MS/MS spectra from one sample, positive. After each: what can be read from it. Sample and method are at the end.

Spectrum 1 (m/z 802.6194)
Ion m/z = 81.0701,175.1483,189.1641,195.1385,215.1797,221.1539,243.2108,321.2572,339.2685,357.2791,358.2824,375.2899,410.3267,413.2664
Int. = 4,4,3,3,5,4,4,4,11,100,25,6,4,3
label = C6H9+,C13H19+,-,-,C16H23+,C14H21O2+,-,-,C24H35O+,C24H37O2+,-,C24H39O3+,-,-
Interpretation: The ion is C48H84NO8+. This ion alone may not settle the call. RT 5.0 min.

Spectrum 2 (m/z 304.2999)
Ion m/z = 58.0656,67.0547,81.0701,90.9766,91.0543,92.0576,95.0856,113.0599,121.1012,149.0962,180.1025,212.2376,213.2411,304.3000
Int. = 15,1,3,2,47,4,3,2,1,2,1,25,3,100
label = C3H8N+,-,C6H9+,-,C7H7+,-,C7H11+,-,-,-,-,C14H30N+ (C7H8 lost),-,C21H38N+ precursor
Interpretation: [M]+ of C21H38N: Benzododecinium, CCCCCCCCCCCC[N+](C)(C)Cc1ccccc1, or an isomer much like it. RT 5.0 min.
Chance of each structure for C21H38N [M]+: 0.93 Benzododecinium, CCCCCCCCCCCC[N+](C)(C)Cc1ccccc1; 0.07 none of these

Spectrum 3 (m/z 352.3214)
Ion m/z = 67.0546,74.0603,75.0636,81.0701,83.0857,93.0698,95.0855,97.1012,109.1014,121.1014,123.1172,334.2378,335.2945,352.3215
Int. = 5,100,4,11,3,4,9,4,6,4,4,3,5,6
label = -,C3H8NO+,-,C6H9+,C6H11+,C7H9+,C7H11+,C7H13+,C8H13+,C9H13+,C9H15+,-,-,C22H42NO2+ precursor
Interpretation: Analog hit: FA 19:1 amide of serine | [M+H]+ | delta -31.9898 | -O2. Formula C22H41NO2, [M+H]+. Treat the relationship as a lead only. RT 5.0 min.

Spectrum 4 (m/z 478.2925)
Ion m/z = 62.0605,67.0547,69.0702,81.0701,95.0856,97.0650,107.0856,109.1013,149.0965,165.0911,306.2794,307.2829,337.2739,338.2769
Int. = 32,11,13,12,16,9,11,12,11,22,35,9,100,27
label = C2H8NO+,C5H7+,C5H9+,C6H9+,C7H11+,C6H9O+,C8H11+,C8H13+,C10H13O+,C10H13O2+,C20H36NO+ (C3H9O6P lost),-,C21H37O3+ (C2H8NO4P lost),-
Interpretation: Fragments are those of a lysophosphatidylethanolamine. Mass fits LPE 18:2, C23H44NO7P, as [M+H]+. Double-bond position and branching are not determined. RT 5.1 min.

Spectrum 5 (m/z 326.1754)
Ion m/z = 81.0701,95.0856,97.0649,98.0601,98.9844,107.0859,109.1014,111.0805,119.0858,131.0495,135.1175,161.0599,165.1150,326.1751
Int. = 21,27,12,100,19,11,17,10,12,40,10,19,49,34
label = C6H9+,C7H11+,C6H9O+,C5H8NO+,-,C8H11+,C8H13+,C7H11O+,C9H11+,C9H7O+ (C11H17NO2 lost),C10H15+ (C10H9NO3 lost),C10H9O2+ (C10H15NO lost),C10H15NO+•,C20H24NO3+ precursor
Interpretation: The ion is C20H24NO3+. RT 5.1 min.

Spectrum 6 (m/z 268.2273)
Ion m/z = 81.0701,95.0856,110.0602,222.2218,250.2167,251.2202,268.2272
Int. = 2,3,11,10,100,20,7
label = -,-,C6H8NO+ (C10H22O lost),C15H28N+ (CH2O2 lost),C16H28NO+ (H2O lost),-,C16H30NO2+ precursor
Interpretation: The ion is C16H30NO2+. RT 5.1 min.

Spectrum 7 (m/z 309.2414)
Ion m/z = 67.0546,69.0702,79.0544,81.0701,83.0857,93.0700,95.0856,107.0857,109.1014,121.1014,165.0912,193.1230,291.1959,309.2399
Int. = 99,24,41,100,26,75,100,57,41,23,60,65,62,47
label = C5H7+,C5H9+,C6H7+,C6H9+,C6H11+,C7H9+,C7H11+,C8H11+,C8H13+,C9H13+ (C10H20O3 lost),C10H13O2+ (C9H20O lost),C12H17O2+ (C7H16O lost),-,C19H33O3+ precursor
Interpretation: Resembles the [M+H-H2O]+ spectrum of FA 18:2 (m/z 263.2369); the precursor differs by +CH2O2. Ion formula C19H33O3+. Treat the relationship as a lead only. RT 5.3 min.

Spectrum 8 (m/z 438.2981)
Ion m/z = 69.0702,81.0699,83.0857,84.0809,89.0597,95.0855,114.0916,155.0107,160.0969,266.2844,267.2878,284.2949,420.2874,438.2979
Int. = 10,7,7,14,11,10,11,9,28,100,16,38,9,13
label = -,C6H9+,C6H11+,C5H10N+,-,C7H11+,-,C3H8O5P+,-,C18H36N+ (C3H9O6P lost),-,C18H38NO+ (C3H7O5P lost),C21H43NO5P+ (H2O lost),C21H45NO6P+ precursor
Interpretation: Tentative: LPE O-16:1 (C21H44NO6P, [M+H]+). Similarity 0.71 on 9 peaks. RT 5.4 min.

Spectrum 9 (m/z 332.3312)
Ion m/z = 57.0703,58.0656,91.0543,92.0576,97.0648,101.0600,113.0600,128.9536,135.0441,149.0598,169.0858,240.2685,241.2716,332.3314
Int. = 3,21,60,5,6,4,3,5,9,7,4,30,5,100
label = C4H9+,C3H8N+,C7H7+,-,-,-,-,-,-,-,-,C16H34N+ (C7H8 lost),-,C23H42N+ precursor
Interpretation: [M]+ of C23H42N: Benzyl-dimethyl-tetradecylammonium, CCCCCCCCCCCCCC[N+](C)(C)Cc1ccccc1, or an isomer much like it. RT 5.4 min.
Chance of each structure for C23H42N [M]+: 0.92 Benzyl-dimethyl-tetradecylammonium, CCCCCCCCCCCCCC[N+](C)(C)Cc1ccccc1; 0.08 none of these

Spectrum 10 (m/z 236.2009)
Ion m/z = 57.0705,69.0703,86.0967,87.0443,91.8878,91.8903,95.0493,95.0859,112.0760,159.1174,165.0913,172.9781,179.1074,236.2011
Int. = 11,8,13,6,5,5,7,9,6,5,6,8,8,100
label = C4H9+ (C11H17NO lost),C5H9+ (C10H17NO lost),C5H12N+ (C10H14O lost),-,-,-,C6H7O+ (C9H19N lost),C7H11+ (C8H15NO lost),C6H10NO+ (C9H16 lost),C12H15+ (C3H11NO lost),-,-,-,C15H26NO+ precursor
Interpretation: The ion is C15H26NO+. RT 5.5 min.

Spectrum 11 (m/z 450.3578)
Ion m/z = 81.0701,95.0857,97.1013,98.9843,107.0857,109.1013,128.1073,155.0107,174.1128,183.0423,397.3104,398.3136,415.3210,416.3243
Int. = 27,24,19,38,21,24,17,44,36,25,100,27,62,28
label = C6H9+,C7H11+,C7H13+,-,C8H11+,C8H13+,-,-,C8H16NO3+,-,C27H41O2+ (2 H2O + NH3 lost),-,C27H43O3+ (H2O + NH3 lost),-
Interpretation: The ion is C27H48NO4+. RT 5.5 min.

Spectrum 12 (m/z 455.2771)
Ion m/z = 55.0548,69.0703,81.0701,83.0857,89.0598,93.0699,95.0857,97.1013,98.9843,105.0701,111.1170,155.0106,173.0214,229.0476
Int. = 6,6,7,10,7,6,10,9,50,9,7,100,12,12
label = C4H7+,C5H9+,C6H9+,C6H11+,C4H9O2+,C7H9+,C7H11+,C7H13+,H4O4P+,C8H9+,C8H15+,C3H8O5P+,C3H10O6P+,C6H14O7P+
Interpretation: Ion C21H44O8P+, likely [M+H]+ of C21H43O8P; structure open. RT 5.5 min.

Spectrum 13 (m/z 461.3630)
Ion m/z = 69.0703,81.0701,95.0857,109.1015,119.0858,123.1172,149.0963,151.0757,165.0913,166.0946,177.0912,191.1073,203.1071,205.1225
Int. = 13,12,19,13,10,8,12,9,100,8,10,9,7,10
label = C5H9+,C6H9+,C7H11+,C8H13+,C9H11+,C9H15+,C10H13O+,C9H11O2+,C10H13O2+,-,C11H13O2+,C12H15O2+,C13H15O2+,C13H17O2+
Interpretation: The ion is C29H49O4+. RT 5.5 min.

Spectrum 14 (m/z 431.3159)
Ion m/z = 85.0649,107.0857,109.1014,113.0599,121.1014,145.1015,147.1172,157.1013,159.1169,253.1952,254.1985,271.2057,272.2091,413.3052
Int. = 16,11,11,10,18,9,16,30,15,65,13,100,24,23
label = C5H9O+,C8H11+,C8H13+,C6H9O2+,C9H13+,C11H13+,C11H15+,C12H13+,C12H15+,C19H25+ (C8H18O4 lost),-,C19H27O+ (C8H16O3 lost),-,C27H41O3+ (H2O lost)
Interpretation: The ion is C27H43O4+. RT 5.5 min.

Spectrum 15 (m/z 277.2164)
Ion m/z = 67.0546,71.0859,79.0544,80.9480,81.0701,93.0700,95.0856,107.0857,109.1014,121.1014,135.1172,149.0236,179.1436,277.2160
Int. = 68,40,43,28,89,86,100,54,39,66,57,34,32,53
label = C5H7+,C5H11+,C6H7+ (C12H22O2 lost),-,C6H9+ (C12H20O2 lost),C7H9+ (C11H20O2 lost),C7H11+ (C11H18O2 lost),C8H11+ (C10H18O2 lost),C8H13+ (C10H16O2 lost),C9H13+ (C9H16O2 lost),C10H15+ (C8H14O2 lost),-,C12H19O+ (C6H10O lost),C18H29O2+ precursor
Interpretation: The ion is C18H29O2+. Likely class: Fatty Acyls. RT 5.6 min.

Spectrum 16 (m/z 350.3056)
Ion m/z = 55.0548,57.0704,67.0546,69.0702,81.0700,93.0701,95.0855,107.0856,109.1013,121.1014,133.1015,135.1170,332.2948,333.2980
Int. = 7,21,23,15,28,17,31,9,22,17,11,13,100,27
label = C4H7+,C4H9+,C5H7+,C5H9+,C6H9+,C7H9+,C7H11+,C8H11+,C8H13+,C9H13+,C10H13+,C10H15+,C22H38NO+ (H2O lost),-
Interpretation: The ion is C22H40NO2+. RT 5.6 min.

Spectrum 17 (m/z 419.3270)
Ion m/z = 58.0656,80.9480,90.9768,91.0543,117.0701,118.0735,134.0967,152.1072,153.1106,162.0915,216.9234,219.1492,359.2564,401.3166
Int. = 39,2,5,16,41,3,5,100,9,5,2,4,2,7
label = C3H8N+,-,-,C7H7+,C9H9+,-,C9H12N+,C9H14NO+,-,C10H12NO+,-,-,-,C25H41N2O2+ (H2O lost)
Interpretation: Ion formula probably C25H43N2O3+. RT 5.7 min.

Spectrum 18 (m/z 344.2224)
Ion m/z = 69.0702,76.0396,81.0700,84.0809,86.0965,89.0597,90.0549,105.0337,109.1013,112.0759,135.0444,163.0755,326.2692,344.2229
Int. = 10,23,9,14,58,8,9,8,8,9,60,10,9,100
label = C5H9+,C2H6NO2+,C6H9+,C5H10N+,C5H12N+,-,C3H8NO2+,C7H5O+,C8H13+,C6H10NO+,C8H7O2+,C10H11O2+ (C11H19NO lost),-,C21H30NO3+ precursor
Interpretation: Ion C21H30NO3+, likely [M+H]+ of C21H29NO3; structure open. RT 5.8 min.
Chance of each structure for C21H29NO3 [M+H]+: 0.30 Piperolein B, O=C(CCCCCCC=Cc1ccc2c(c1)OCO2)N1CCCCC1; 0.03 CC(CCCCC=Cc1ccc2c(c1)OCO2)C(=O)N1CCCCC1 (in silico); 0.67 none of these

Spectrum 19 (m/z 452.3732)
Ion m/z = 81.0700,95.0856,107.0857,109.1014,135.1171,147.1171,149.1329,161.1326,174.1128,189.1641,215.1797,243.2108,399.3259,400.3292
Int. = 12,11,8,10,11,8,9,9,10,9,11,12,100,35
label = C6H9+,C7H11+,C8H11+,C8H13+,C10H15+,C11H15+,C11H17+,C12H17+,C8H16NO3+,C14H21+,C16H23+,C18H27+,C27H43O2+ (2 H2O + NH3 lost),-
Interpretation: Ion C27H50NO4+, likely [M+NH4]+ of C27H46O4; structure open. Likely class: Steroids and steroid derivatives. RT 5.8 min.
Chance of each structure for C27H46O4 [M+NH4]+: 0.29 3beta,7beta-Dihydroxy-5beta-cholestan-26-oic acid, CC(CCCC(C)C1CCC2C3C(O)CC4CC(O)CCC4(C)C3CCC12C)C(=O)O; 0.10 3beta,12alpha-Dihydroxy-5beta-cholestan-26-oic acid, CC(CCCC(C)C1CCC2C3CCC4CC(O)CCC4(C)C3CC(O)C12C)C(=O)O; 0.61 none of these

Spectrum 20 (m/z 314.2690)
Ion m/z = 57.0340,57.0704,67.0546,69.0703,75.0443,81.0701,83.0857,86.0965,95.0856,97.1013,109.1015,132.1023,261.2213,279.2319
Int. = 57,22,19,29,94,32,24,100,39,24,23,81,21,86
label = C3H5O+,C4H9+,C5H7+,C5H9+,C3H7O2+,C6H9+,C6H11+,-,C7H11+,C7H13+,C8H13+,-,C18H29O+ (2 H2O + NH3 lost),C18H31O2+ (H2O + NH3 lost)
Interpretation: The ion is C18H36NO3+. RT 5.8 min.

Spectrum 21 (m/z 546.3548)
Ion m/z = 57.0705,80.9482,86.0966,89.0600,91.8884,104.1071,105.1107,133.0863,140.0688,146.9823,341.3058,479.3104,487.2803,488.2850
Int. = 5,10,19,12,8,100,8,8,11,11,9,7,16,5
label = C4H9+,-,C5H12N+,-,-,C5H14NO+,-,-,-,C2H5NaO4P+,C21H41O3+,-,C23H45NaO7P+ (C3H9N lost),-
Interpretation: Level 3: C26H54NO7P | [M+Na]+ | LPC 18:0 or isomer. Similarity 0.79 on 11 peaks. RT 5.8 min.

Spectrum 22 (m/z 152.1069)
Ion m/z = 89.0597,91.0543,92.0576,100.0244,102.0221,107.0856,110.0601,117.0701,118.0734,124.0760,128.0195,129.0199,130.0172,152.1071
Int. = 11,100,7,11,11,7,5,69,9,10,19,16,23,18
label = -,C7H7+ (C2H7NO lost),-,-,-,C8H11+ (CH3NO lost),C6H8NO+ (C3H6 lost),C9H9+ (H2O + NH3 lost),-,C7H10NO+ (C2H4 lost),-,-,-,C9H14NO+ precursor
Interpretation: The ion is C9H14NO+. RT 5.9 min.

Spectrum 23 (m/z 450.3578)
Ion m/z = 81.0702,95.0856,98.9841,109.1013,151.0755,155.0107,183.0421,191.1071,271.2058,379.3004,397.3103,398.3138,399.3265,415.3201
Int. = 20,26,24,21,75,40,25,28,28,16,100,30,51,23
label = C6H9+,C7H11+,-,C8H13+,C9H11O2+,-,-,C12H15O2+,-,C27H39O+ (H9NO3 lost),C27H41O2+ (2 H2O + NH3 lost),-,-,C27H43O3+ (H2O + NH3 lost)
Interpretation: Ion C27H48NO4+, likely [M+NH4]+ of C27H44O4; structure open. RT 5.9 min.
Chance of each structure for C27H44O4 [M+NH4]+: 0.40 Calcitetrol, C=C1C(=CC=C2CCCC3(C)C2CCC3C(C)CCC(O)C(C)(C)O)CC(O)CC1O; 0.17 3beta,7alpha-Dihydroxy-5-cholestenoate, CC(CCCC(C)C1CCC2C3C(O)C=C4CC(O)CCC4(C)C3CCC12C)C(=O)O; 0.04 Cc1cc(O)cc2c1OC(C)(CCCC(C)CCCC(C)CCCC(C)C(=O)O)CC2; 0.03 Cc1c(C)c2c(c(C)c1O)CCC(C)(CCCC(C)CCCC(C)CCCC(=O)O)O2; 0.36 none of these

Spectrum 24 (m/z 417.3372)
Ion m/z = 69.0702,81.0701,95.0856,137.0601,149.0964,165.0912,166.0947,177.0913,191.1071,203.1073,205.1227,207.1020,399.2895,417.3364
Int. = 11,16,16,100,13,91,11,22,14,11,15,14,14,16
label = C5H9+,C6H9+,C7H11+,C8H9O2+,C10H13O+,C10H13O2+,-,C11H13O2+,C12H15O2+,C13H15O2+,C13H17O2+,C12H15O3+,-,C27H45O3+ precursor
Interpretation: The ion is C27H45O3+. RT 5.9 min.

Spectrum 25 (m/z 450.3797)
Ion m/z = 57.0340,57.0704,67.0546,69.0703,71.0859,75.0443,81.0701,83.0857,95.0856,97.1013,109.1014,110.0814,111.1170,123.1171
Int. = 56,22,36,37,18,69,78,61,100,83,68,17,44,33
label = C3H5O+,C4H9+,C5H7+,C5H9+,C5H11+,C3H7O2+,C6H9+,C6H11+,C7H11+,C7H13+,C8H13+,-,C8H15+,C9H15+
Interpretation: Ion C24H52NO6+, likely [M+NH4]+ of C24H48O6; structure open. RT 6.0 min.

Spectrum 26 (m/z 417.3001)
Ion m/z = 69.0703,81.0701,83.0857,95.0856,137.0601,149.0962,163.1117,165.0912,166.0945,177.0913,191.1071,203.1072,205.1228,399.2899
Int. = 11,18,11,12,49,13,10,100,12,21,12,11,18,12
label = C5H9+,C6H9+,C6H11+,C7H11+,C8H9O2+,C10H13O+,C11H15O+,C10H13O2+,-,C11H13O2+,C12H15O2+,C13H15O2+,C13H17O2+,C26H39O3+ (H2O lost)
Interpretation: Ion formula probably C26H41O4+. RT 6.0 min.

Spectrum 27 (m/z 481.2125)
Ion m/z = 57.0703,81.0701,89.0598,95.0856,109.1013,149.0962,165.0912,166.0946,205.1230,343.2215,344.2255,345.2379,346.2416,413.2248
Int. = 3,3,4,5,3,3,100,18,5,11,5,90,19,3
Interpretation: No confident match or formula. RT 6.1 min.

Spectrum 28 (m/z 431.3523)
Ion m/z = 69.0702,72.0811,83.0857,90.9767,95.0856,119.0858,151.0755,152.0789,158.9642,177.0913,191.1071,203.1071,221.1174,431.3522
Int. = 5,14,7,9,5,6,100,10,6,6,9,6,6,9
label = C5H9+,-,C6H11+,-,C7H11+,C9H11+,C9H11O2+,-,-,C11H13O2+,C12H15O2+,C13H15O2+,C13H17O3+,C28H47O3+ precursor
Interpretation: The ion is C28H47O3+. RT 6.1 min.

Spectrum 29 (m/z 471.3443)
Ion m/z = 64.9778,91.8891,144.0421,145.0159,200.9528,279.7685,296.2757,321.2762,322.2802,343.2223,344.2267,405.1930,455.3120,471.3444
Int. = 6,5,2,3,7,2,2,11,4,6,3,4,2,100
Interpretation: No confident match or formula. RT 6.1 min.

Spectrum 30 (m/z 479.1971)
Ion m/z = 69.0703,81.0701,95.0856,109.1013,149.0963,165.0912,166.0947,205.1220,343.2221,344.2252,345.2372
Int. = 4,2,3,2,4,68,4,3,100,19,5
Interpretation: Unassigned. RT 6.1 min.

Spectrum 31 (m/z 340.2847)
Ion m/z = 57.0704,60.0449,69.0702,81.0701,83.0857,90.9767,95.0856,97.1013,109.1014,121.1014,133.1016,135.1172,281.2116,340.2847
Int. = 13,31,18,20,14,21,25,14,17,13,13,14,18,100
label = C4H9+,C2H6NO+,C5H9+,C6H9+,C6H11+,-,C7H11+,C7H13+,C8H13+,C9H13+,C10H13+,C10H15+,C17H29O3+ (C3H9N lost),C20H38NO3+ precursor
Interpretation: The ion is C20H38NO3+. RT 6.2 min.

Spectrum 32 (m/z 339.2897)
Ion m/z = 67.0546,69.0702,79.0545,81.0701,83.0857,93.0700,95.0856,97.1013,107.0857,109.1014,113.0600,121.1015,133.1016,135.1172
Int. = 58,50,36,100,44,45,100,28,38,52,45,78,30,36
label = C5H7+,C5H9+,C6H7+,C6H9+,C6H11+,C7H9+,C7H11+,C7H13+,C8H11+,C8H13+,C6H9O2+,C9H13+,C10H13+,C10H15+
Interpretation: The ion is C21H39O3+. RT 6.2 min.

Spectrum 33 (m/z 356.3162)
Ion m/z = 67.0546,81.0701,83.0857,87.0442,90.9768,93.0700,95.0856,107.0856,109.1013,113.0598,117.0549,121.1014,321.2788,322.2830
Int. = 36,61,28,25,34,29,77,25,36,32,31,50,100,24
label = C5H7+,C6H9+,C6H11+,C4H7O2+,-,C7H9+,C7H11+,C8H11+,C8H13+,C6H9O2+,C5H9O3+,C9H13+,C21H37O2+ (H2O + NH3 lost),-
Interpretation: Ion C21H42NO3+, likely [M+NH4]+ of C21H38O3; structure open. RT 6.2 min.
Chance of each structure for C21H38O3 [M+NH4]+: 0.10 1,2-dihydroxyhenicosa-12,15-dien-4-one, CCCCCC=CCC=CCCCCCCCC(=O)CC(O)CO; 0.04 18-oxononadec-11-en-7-yl acetate, CCCCCCC(CCCC=CCCCCCC(C)=O)OC(C)=O; 0.86 none of these
